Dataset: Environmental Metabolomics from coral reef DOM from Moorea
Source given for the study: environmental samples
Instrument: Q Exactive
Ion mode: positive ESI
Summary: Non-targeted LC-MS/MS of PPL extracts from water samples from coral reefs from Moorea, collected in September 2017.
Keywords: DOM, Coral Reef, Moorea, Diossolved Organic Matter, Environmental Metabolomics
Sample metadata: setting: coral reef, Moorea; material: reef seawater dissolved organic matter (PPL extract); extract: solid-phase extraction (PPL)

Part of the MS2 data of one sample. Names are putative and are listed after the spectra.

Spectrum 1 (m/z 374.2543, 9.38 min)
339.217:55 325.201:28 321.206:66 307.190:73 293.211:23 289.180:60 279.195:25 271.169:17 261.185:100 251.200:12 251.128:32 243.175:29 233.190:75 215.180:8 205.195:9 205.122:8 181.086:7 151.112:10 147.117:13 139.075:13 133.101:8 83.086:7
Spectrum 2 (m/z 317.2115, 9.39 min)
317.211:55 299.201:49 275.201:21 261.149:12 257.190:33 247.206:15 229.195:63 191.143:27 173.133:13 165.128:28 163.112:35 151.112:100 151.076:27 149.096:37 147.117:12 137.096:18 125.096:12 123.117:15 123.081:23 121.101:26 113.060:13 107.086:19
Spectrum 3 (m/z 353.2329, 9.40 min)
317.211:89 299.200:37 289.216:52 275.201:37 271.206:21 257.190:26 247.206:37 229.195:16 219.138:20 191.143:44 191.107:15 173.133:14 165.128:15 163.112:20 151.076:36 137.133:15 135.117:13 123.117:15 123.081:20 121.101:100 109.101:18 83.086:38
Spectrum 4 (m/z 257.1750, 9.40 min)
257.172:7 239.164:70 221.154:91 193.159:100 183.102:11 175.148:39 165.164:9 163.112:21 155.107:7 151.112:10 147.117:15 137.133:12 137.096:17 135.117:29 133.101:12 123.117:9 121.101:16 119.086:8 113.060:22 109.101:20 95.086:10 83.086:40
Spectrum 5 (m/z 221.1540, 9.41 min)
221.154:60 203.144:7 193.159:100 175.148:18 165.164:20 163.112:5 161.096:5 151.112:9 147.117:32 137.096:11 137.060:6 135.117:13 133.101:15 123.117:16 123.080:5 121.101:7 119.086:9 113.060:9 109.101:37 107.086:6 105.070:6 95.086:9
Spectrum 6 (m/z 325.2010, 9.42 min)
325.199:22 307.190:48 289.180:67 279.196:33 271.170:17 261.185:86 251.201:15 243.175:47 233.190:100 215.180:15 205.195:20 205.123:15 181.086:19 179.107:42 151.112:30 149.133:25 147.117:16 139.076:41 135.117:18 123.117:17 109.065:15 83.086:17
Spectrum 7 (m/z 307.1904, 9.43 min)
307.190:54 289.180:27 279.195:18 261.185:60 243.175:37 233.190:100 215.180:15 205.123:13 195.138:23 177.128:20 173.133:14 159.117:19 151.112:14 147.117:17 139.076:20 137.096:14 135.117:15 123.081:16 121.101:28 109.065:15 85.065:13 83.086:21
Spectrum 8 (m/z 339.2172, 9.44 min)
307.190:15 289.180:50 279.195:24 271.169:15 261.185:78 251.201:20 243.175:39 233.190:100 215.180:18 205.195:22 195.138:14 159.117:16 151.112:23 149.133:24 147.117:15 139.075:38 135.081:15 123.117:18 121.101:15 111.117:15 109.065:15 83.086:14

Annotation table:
1 (374.2543): The ion is C19H36NO6+.
2 (317.2115): The ion is C20H29O3+.
3 (353.2329): The ion is C20H33O5+.
4 (257.1750): The ion is C14H25O4+.
5 (221.1540): The ion is C14H21O2+.
6 (325.2010): The ion is C18H29O5+. May be an in-source fragment of 1.
7 (307.1904): Level 3: related to the [M+H]+ ion of a known compound, CC(C(=O)O)=C1CCC2(C)CCC(=O)C(C)C2C1=O, with +C3H6 (+42.0470 Da). Likely C18H26O4, observed as [M+H]+. The formula is firmer than the structure. May be an in-source fragment of 1.
8 (339.2172): The ion is C19H31O5+.
